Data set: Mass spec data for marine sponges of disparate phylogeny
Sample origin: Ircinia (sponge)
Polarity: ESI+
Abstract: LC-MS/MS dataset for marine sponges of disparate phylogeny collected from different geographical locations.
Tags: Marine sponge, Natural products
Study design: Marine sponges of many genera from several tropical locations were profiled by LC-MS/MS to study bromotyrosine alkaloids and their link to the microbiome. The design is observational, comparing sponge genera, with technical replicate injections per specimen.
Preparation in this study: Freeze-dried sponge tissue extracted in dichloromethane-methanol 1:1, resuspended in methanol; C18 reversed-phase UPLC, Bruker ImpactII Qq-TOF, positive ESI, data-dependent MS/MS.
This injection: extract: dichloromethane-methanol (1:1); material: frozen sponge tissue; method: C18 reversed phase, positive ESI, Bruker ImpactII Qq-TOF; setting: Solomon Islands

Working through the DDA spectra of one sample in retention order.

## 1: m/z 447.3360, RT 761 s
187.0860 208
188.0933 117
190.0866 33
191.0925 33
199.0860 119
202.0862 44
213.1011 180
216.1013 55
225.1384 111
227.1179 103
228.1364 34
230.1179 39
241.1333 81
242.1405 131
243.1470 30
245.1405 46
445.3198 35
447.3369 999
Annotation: C30H43N2O+; most likely C30H42N2O as [M+H]+. No structure assigned.
Fragment ions: 187.0860 = C11H11N2O+; 188.0933 = C11H12N2O+•; 199.0860 = C12H11N2O+; 213.1011 = C13H13N2O+; 225.1384 = C15H17N2+; 227.1179 = C14H15N2O+; 241.1333 = C15H17N2O+; 242.1405 = C15H18N2O+•; 447.3369 = precursor

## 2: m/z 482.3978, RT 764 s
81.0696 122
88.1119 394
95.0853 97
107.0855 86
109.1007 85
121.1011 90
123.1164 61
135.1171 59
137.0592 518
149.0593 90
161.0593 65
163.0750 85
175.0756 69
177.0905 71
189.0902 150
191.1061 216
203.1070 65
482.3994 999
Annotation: Best ion formula, uncertain: C32H52NO2+.
Fragment ions: 81.0696 = C6H9+; 88.1119 = C5H14N+; 95.0853 = C7H11+; 107.0855 = C8H11+; 109.1007 = C8H13+; 121.1011 = C9H13+; 123.1164 = C9H15+; 135.1171 = C10H15+; 137.0592 = C8H9O2+; 149.0593 = C9H9O2+; 161.0593 = C10H9O2+; 163.0750 = C10H11O2+; 175.0756 = C11H11O2+; 177.0905 = C11H13O2+; 189.0902 = C12H13O2+; 191.1061 = C12H15O2+; 203.1070 = C13H15O2+; 482.3994 = precursor

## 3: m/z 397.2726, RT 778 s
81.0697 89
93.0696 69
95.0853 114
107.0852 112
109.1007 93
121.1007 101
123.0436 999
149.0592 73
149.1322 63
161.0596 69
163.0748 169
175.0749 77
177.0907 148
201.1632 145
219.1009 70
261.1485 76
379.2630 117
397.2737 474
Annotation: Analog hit: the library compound | CC(C)=CCCC(C)=CCCC(C)=CCC=C(C)CCc1cc(O)cc(O)c1O | [M+H]+ | delta -2.0157 | -H2. Ion C26H37O3+, neutral C26H36O3. Probably two fewer hydrogens (one more ring or double bond); the site is not known. The link is tentative.
Fragment ions: 81.0697 = C6H9+; 93.0696 = C7H9+; 95.0853 = C7H11+; 107.0852 = C8H11+; 109.1007 = C8H13+; 121.1007 = C9H13+; 123.0436 = C7H7O2+; 149.0592 = C9H9O2+; 149.1322 = C11H17+; 161.0596 = C10H9O2+; 163.0748 = C10H11O2+; 175.0749 = C11H11O2+; 177.0907 = C11H13O2+; 201.1632 = C15H21+; 379.2630 = C26H35O2+; 397.2737 = precursor

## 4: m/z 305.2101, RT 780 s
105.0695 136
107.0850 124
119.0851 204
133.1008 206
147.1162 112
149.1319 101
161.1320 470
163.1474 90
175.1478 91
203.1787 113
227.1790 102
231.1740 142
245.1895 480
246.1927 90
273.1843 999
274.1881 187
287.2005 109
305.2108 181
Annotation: Ion formula C19H29O3+; adduct and structure open.
Fragment ions: 105.0695 = C8H9+; 107.0850 = C8H11+; 119.0851 = C9H11+; 133.1008 = C10H13+; 147.1162 = C11H15+; 149.1319 = C11H17+; 161.1320 = C12H17+; 163.1474 = C12H19+; 175.1478 = C13H19+; 203.1787 = C15H23+; 227.1790 = C17H23+; 231.1740 = C16H23O+; 245.1895 = C17H25O+; 273.1843 = C18H25O2+; 287.2005 = C19H27O2+; 305.2108 = precursor

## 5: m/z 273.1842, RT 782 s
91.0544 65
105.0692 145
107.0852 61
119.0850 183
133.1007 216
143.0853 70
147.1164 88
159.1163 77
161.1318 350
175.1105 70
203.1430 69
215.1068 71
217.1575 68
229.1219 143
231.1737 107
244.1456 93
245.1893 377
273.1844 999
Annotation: Ion formula C18H25O2+; adduct and structure open. Possibly an in-source product of 4.
Fragment ions: 91.0544 = C7H7+; 105.0692 = C8H9+; 107.0852 = C8H11+; 119.0850 = C9H11+; 133.1007 = C10H13+; 143.0853 = C11H11+; 147.1164 = C11H15+; 159.1163 = C12H15+; 161.1318 = C12H17+; 175.1105 = C12H15O+; 203.1430 = C14H19O+; 215.1068 = C14H15O2+; 217.1575 = C15H21O+; 229.1219 = C15H17O2+; 231.1737 = C16H23O+; 244.1456 = C16H20O2+•; 245.1893 = C17H25O+; 273.1844 = precursor

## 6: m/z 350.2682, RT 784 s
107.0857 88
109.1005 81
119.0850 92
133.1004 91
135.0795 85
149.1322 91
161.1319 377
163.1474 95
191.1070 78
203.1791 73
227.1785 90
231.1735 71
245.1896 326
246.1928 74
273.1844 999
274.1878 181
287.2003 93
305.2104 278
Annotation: Ion formula C21H36NO3+; adduct and structure open.
Fragment ions: 107.0857 = C8H11+; 109.1005 = C8H13+; 119.0850 = C9H11+; 133.1004 = C10H13+; 135.0795 = C9H11O+; 149.1322 = C11H17+; 161.1319 = C12H17+; 163.1474 = C12H19+; 191.1070 = C12H15O2+; 203.1791 = C15H23+; 231.1735 = C16H23O+; 245.1896 = C17H25O+; 273.1844 = C18H25O2+; 287.2003 = C19H27O2+; 305.2104 = C19H29O3+

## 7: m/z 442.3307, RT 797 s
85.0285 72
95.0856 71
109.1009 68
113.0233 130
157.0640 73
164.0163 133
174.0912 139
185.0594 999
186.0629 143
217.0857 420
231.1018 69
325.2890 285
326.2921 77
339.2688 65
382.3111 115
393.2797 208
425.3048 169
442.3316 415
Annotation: Ion formula C28H44NO3+; adduct and structure open.
Fragment ions: 85.0285 = C4H5O2+; 95.0856 = C7H11+; 109.1009 = C8H13+; 113.0233 = C5H5O3+; 157.0640 = C11H9O+; 174.0912 = C11H12NO+; 185.0594 = C12H9O2+; 217.0857 = C13H13O3+; 231.1018 = C14H15O3+; 325.2890 = C24H37+; 339.2688 = C24H35O+; 382.3111 = C26H40NO+; 425.3048 = C28H41O3+; 442.3316 = precursor

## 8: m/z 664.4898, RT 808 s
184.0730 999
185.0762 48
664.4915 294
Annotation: Fragments are those of a phosphatidylcholine. Mass fits PC 27:0, C35H70NO8P, as [M+H]+.
Fragment ions: 184.0730 = C5H15NO4P+; 664.4915 = precursor

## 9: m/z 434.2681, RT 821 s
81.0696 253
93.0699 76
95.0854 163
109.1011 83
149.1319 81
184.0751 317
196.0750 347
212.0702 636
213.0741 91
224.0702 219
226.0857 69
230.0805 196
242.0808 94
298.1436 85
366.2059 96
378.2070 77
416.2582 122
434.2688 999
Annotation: Formula only (level 4): C28H35NO3, [M+H]+.
Fragment ions: 81.0696 = C6H9+; 93.0699 = C7H9+; 95.0854 = C7H11+; 109.1011 = C8H13+; 149.1319 = C11H17+; 184.0751 = C12H10NO+; 196.0750 = C13H10NO+; 212.0702 = C13H10NO2+; 224.0702 = C14H10NO2+; 226.0857 = C14H12NO2+; 230.0805 = C13H12NO3+; 242.0808 = C14H12NO3+; 298.1436 = C18H20NO3+; 366.2059 = C23H28NO3+; 378.2070 = C24H28NO3+; 416.2582 = C28H34NO2+; 434.2688 = precursor

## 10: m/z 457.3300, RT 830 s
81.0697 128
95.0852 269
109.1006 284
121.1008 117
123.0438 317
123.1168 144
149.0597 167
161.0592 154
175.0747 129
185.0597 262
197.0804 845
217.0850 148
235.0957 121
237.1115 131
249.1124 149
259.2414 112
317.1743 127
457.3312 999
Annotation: Ion formula C29H45O4+; adduct and structure open.
Fragment ions: 81.0697 = C6H9+; 95.0852 = C7H11+; 109.1006 = C8H13+; 121.1008 = C9H13+; 123.0438 = C7H7O2+; 123.1168 = C9H15+; 149.0597 = C9H9O2+; 161.0592 = C10H9O2+; 175.0747 = C11H11O2+; 185.0597 = C12H9O2+; 197.0804 = C10H13O4+; 217.0850 = C13H13O3+; 235.0957 = C13H15O4+; 237.1115 = C13H17O4+; 249.1124 = C14H17O4+; 259.2414 = C19H31+; 317.1743 = C19H25O4+; 457.3312 = precursor

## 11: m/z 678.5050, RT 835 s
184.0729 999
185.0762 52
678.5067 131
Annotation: Level 3: PC 28:0 | C36H72NO8P | [M+H]+.
Fragment ions: 184.0729 = C5H15NO4P+; 678.5067 = precursor

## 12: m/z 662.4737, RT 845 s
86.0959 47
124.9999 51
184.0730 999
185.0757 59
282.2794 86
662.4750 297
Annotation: PC 27:1, C35H68NO8P, [M+H]+; phosphatidylcholine by its class-specific fragments.
Fragment ions: 86.0959 = C5H12N+; 124.9999 = C2H6O4P+; 184.0730 = C5H15NO4P+; 282.2794 = C18H36NO+; 662.4750 = precursor

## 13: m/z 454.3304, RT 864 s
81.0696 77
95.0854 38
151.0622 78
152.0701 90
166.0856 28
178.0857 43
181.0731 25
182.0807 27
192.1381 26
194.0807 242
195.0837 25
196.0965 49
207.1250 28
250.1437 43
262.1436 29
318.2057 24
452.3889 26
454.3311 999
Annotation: C29H44NO3+; most likely C29H43NO3 as [M+H]+. No structure assigned.
Fragment ions: 81.0696 = C6H9+; 95.0854 = C7H11+; 151.0622 = C8H9NO2+•; 152.0701 = C8H10NO2+; 166.0856 = C9H12NO2+; 178.0857 = C10H12NO2+; 181.0731 = C9H11NO3+•; 182.0807 = C9H12NO3+; 192.1381 = C12H18NO+; 194.0807 = C10H12NO3+; 196.0965 = C10H14NO3+; 207.1250 = C12H17NO2+•; 250.1437 = C14H20NO3+; 262.1436 = C15H20NO3+; 318.2057 = C19H28NO3+; 454.3311 = precursor

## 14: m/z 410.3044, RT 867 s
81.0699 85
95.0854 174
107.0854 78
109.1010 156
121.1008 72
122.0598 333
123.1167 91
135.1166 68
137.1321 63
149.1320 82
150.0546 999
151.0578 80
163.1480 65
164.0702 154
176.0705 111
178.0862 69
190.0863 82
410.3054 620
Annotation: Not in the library, but it fragments like 4-hydroxy-3-tetratrenylbenzoic acid (CC(C)=CCCC(C)=CCCC(C)=CCCC(C)=CCc1cc(C(=O)O)ccc1O) offset by -0.9840 = +HN -O. So [M+H]+ of C27H39NO2. Most simply O replaced by NH (such as acid to amide), position undetermined. Treat the relationship as a lead only.
Fragment ions: 81.0699 = C6H9+; 95.0854 = C7H11+; 107.0854 = C8H11+; 109.1010 = C8H13+; 121.1008 = C9H13+; 123.1167 = C9H15+; 135.1166 = C10H15+; 137.1321 = C10H17+; 149.1320 = C11H17+; 150.0546 = C8H8NO2+; 163.1480 = C12H19+; 164.0702 = C9H10NO2+; 176.0705 = C10H10NO2+; 178.0862 = C10H12NO2+; 190.0863 = C11H12NO2+; 410.3054 = precursor

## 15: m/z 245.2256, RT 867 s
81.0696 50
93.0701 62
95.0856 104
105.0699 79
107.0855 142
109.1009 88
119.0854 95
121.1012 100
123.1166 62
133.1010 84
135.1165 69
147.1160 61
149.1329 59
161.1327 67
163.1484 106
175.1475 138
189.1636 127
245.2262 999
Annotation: Ion formula C18H29+; adduct and structure open.
Fragment ions: 81.0696 = C6H9+; 93.0701 = C7H9+; 95.0856 = C7H11+; 105.0699 = C8H9+; 107.0855 = C8H11+; 109.1009 = C8H13+; 119.0854 = C9H11+; 121.1012 = C9H13+; 123.1166 = C9H15+; 133.1010 = C10H13+; 135.1165 = C10H15+; 147.1160 = C11H15+; 149.1329 = C11H17+; 161.1327 = C12H17+; 163.1484 = C12H19+; 175.1475 = C13H19+; 189.1636 = C14H21+; 245.2262 = precursor

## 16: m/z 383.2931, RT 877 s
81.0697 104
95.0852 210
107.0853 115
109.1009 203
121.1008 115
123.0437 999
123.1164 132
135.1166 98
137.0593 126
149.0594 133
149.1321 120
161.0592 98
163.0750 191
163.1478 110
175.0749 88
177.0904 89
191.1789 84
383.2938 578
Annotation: Ion formula C26H39O2+; adduct and structure open. Class: Prenol lipids.
Fragment ions: 81.0697 = C6H9+; 95.0852 = C7H11+; 107.0853 = C8H11+; 109.1009 = C8H13+; 121.1008 = C9H13+; 123.0437 = C7H7O2+; 123.1164 = C9H15+; 135.1166 = C10H15+; 137.0593 = C8H9O2+; 149.0594 = C9H9O2+; 149.1321 = C11H17+; 161.0592 = C10H9O2+; 163.0750 = C10H11O2+; 163.1478 = C12H19+; 175.0749 = C11H11O2+; 177.0904 = C11H13O2+; 191.1789 = C14H23+; 383.2938 = precursor

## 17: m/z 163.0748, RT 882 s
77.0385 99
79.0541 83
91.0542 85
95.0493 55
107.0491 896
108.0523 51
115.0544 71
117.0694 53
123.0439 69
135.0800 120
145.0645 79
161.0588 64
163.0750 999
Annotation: Ion formula C10H11O2+; adduct and structure open.
Fragment ions: 77.0385 = C6H5+; 79.0541 = C6H7+; 91.0542 = C7H7+; 95.0493 = C6H7O+; 107.0491 = C7H7O+; 115.0544 = C9H7+; 117.0694 = C9H9+; 123.0439 = C7H7O2+; 135.0800 = C9H11O+; 145.0645 = C10H9O+; 163.0750 = precursor

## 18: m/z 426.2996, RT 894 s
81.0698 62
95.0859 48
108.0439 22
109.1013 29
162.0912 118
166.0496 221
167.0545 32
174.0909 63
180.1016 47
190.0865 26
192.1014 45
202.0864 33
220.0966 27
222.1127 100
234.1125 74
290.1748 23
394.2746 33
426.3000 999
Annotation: C27H40NO3+; most likely C27H39NO3 as [M+H]+. No structure assigned.
Possible structures for C27H39NO3 [M+H]+ (probability): CC(C)=CCCC(C)=CCCC(C)=CCCC(C)=CCc1cc(C(=O)O)cc(O)c1N (in silico), p=0.11; something else, p=0.89
Fragment ions: 81.0698 = C6H9+; 95.0859 = C7H11+; 108.0439 = C6H6NO+; 109.1013 = C8H13+; 162.0912 = C10H12NO+; 166.0496 = C8H8NO3+; 174.0909 = C11H12NO+; 180.1016 = C10H14NO2+; 190.0865 = C11H12NO2+; 192.1014 = C11H14NO2+; 202.0864 = C12H12NO2+; 220.0966 = C12H14NO3+; 222.1127 = C12H16NO3+; 234.1125 = C13H16NO3+; 290.1748 = C17H24NO3+; 394.2746 = C26H36NO2+; 426.3000 = precursor

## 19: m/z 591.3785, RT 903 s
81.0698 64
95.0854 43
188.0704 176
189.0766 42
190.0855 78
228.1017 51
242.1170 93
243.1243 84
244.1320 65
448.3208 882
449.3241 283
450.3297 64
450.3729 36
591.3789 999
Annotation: C36H51N2O5+; most likely C36H50N2O5 as [M+H]+. No structure assigned.
Fragment ions: 81.0698 = C6H9+; 95.0854 = C7H11+; 188.0704 = C11H10NO2+; 190.0855 = C11H12NO2+; 228.1017 = C14H14NO2+; 242.1170 = C15H16NO2+; 244.1320 = C15H18NO2+; 448.3208 = C30H42NO2+; 450.3729 = C31H48NO+; 591.3789 = precursor

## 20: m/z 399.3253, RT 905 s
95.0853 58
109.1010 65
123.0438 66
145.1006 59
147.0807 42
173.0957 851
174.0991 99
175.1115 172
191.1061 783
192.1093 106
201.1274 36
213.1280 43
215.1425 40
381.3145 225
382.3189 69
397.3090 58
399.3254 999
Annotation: C27H43O2+; most likely C27H42O2 as [M+H]+. No structure assigned. Class: Steroids and steroid derivatives.
Possible structures for C27H42O2 [M+H]+ (probability): CC(C)CCCC(C)C1CCC2C3=C(CCC21C)C1(C)CCC(O)CC1=CC3=O, p=0.44; CC1=C(C=CC2=CCCC3(C)C2CCC3C(C)CCCC(C)C)CC(O)CC1=O, p=0.06; something else, p=0.50
Fragment ions: 95.0853 = C7H11+; 109.1010 = C8H13+; 123.0438 = C7H7O2+; 145.1006 = C11H13+; 147.0807 = C10H11O+; 173.0957 = C12H13O+; 175.1115 = C12H15O+; 191.1061 = C12H15O2+; 201.1274 = C14H17O+; 215.1425 = C15H19O+; 381.3145 = C27H41O+; 399.3254 = precursor

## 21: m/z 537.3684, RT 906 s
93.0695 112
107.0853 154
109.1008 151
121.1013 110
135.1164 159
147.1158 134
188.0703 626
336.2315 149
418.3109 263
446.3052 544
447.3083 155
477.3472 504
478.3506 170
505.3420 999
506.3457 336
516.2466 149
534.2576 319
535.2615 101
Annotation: C33H49N2O4+; most likely C33H48N2O4 as [M+H]+. No structure assigned.
Fragment ions: 93.0695 = C7H9+; 107.0853 = C8H11+; 109.1008 = C8H13+; 121.1013 = C9H13+; 135.1164 = C10H15+; 147.1158 = C11H15+; 188.0703 = C11H10NO2+; 336.2315 = C23H30NO+; 418.3109 = C29H40NO+; 446.3052 = C30H40NO2+; 477.3472 = C31H45N2O2+; 505.3420 = C32H45N2O3+

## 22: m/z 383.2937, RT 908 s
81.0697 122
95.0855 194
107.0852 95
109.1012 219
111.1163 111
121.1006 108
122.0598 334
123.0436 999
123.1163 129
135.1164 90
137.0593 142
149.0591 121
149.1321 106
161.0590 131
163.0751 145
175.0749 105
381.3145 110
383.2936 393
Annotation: C26H39O2+; most likely C26H38O2 as [M+H]+. No structure assigned. Class: Prenol lipids.
Possible structures for C26H38O2 [M+H]+ (probability): desmethyl tocotrienol, CC(C)=CCCC(C)=CCCC(C)=CCCC1(C)CCc2cc(O)ccc2O1, p=0.12; CC(C)=CCCC(C)=CCCC(C)=CCCC1(C)CCc2cccc(O)c2O1, p=0.05; CC(C)=CCCC(C)=CCC(Cc1cc(O)ccc1O)=C(C)CCC=C(C)C, p=0.05; CC(C)=CCCC(C)=CCCC(C)=CCCC(C)=CCc1ccc(O)c(O)c1, p=0.03; something else, p=0.75
Fragment ions: 81.0697 = C6H9+; 95.0855 = C7H11+; 107.0852 = C8H11+; 109.1012 = C8H13+; 111.1163 = C8H15+; 121.1006 = C9H13+; 123.0436 = C7H7O2+; 123.1163 = C9H15+; 135.1164 = C10H15+; 137.0593 = C8H9O2+; 149.0591 = C9H9O2+; 149.1321 = C11H17+; 161.0590 = C10H9O2+; 163.0751 = C10H11O2+; 175.0749 = C11H11O2+; 383.2936 = precursor

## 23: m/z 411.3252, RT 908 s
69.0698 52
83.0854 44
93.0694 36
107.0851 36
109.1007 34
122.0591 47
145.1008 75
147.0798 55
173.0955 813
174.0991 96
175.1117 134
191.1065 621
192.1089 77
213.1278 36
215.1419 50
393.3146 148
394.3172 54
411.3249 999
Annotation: Ion formula C28H43O2+; adduct and structure open. Class: Steroids and steroid derivatives.
Fragment ions: 69.0698 = C5H9+; 83.0854 = C6H11+; 93.0694 = C7H9+; 107.0851 = C8H11+; 109.1007 = C8H13+; 145.1008 = C11H13+; 147.0798 = C10H11O+; 173.0955 = C12H13O+; 175.1117 = C12H15O+; 191.1065 = C12H15O2+; 213.1278 = C15H17O+; 215.1419 = C15H19O+; 393.3146 = C28H41O+; 411.3249 = precursor

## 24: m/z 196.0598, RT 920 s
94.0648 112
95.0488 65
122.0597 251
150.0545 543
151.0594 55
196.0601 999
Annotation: C9H10NO4+; most likely C9H9NO4 as [M+H]+. No structure assigned.
Possible structures for C9H9NO4 [M+H]+ (probability): Leucodopachrome, O=C(O)C1Cc2cc(O)c(O)cc2N1, p=0.13; something else, p=0.87
Fragment ions: 94.0648 = C6H8N+; 95.0488 = C6H7O+; 122.0597 = C7H8NO+; 150.0545 = C8H8NO2+; 196.0601 = precursor

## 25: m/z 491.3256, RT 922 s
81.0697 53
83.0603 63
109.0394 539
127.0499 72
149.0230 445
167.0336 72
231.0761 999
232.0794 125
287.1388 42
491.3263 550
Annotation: C31H43N2O3+; most likely C31H42N2O3 as [M+H]+. No structure assigned.
Fragment ions: 81.0697 = C6H9+; 83.0603 = C4H7N2+; 109.0394 = C5H5N2O+; 127.0499 = C5H7N2O2+; 149.0230 = C8H5O3+; 231.0761 = C12H11N2O3+; 287.1388 = C16H19N2O3+; 491.3263 = precursor

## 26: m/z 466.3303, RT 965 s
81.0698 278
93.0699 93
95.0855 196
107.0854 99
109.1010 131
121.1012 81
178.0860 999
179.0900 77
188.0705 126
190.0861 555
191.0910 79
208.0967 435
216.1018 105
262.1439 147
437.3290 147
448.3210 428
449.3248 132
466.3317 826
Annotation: Best ion formula, uncertain: C30H44NO3+.
Fragment ions: 81.0698 = C6H9+; 93.0699 = C7H9+; 95.0855 = C7H11+; 107.0854 = C8H11+; 109.1010 = C8H13+; 121.1012 = C9H13+; 178.0860 = C10H12NO2+; 188.0705 = C11H10NO2+; 190.0861 = C11H12NO2+; 208.0967 = C11H14NO3+; 216.1018 = C13H14NO2+; 262.1439 = C15H20NO3+; 437.3290 = C29H43NO2+•; 448.3210 = C30H42NO2+; 466.3317 = precursor

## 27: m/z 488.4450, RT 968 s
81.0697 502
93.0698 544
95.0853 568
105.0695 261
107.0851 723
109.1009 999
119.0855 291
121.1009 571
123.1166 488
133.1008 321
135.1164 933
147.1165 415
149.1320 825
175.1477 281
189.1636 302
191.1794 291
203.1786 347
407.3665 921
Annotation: C32H58NO2+; most likely C32H54O2 as [M+NH4]+. No structure assigned.
Fragment ions: 81.0697 = C6H9+; 93.0698 = C7H9+; 95.0853 = C7H11+; 105.0695 = C8H9+; 107.0851 = C8H11+; 109.1009 = C8H13+; 119.0855 = C9H11+; 121.1009 = C9H13+; 123.1166 = C9H15+; 133.1008 = C10H13+; 135.1164 = C10H15+; 147.1165 = C11H15+; 149.1320 = C11H17+; 175.1477 = C13H19+; 189.1636 = C14H21+; 191.1794 = C14H23+; 203.1786 = C15H23+; 407.3665 = C30H47+

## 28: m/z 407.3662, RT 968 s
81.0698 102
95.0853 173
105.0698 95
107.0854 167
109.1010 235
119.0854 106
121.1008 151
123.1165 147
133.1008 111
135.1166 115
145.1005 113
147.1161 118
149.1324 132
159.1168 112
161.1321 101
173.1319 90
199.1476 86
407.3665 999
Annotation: Ion formula C30H47+; adduct and structure open.
Fragment ions: 81.0698 = C6H9+; 95.0853 = C7H11+; 105.0698 = C8H9+; 107.0854 = C8H11+; 109.1010 = C8H13+; 119.0854 = C9H11+; 121.1008 = C9H13+; 123.1165 = C9H15+; 133.1008 = C10H13+; 135.1166 = C10H15+; 145.1005 = C11H13+; 147.1161 = C11H15+; 149.1324 = C11H17+; 159.1168 = C12H15+; 161.1321 = C12H17+; 173.1319 = C13H17+; 199.1476 = C15H19+; 407.3665 = precursor

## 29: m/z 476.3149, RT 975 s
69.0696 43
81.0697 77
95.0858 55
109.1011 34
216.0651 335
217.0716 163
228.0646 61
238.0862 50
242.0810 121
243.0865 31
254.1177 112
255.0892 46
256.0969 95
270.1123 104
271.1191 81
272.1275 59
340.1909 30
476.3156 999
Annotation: C31H42NO3+; most likely C31H41NO3 as [M+H]+. No structure assigned.
Fragment ions: 69.0696 = C5H9+; 81.0697 = C6H9+; 95.0858 = C7H11+; 109.1011 = C8H13+; 216.0651 = C12H10NO3+; 228.0646 = C13H10NO3+; 238.0862 = C15H12NO2+; 242.0810 = C14H12NO3+; 254.1177 = C16H16NO2+; 255.0892 = C15H13NO3+•; 256.0969 = C15H14NO3+; 270.1123 = C16H16NO3+; 271.1191 = C16H17NO3+•; 272.1275 = C16H18NO3+; 340.1909 = C21H26NO3+; 476.3156 = precursor
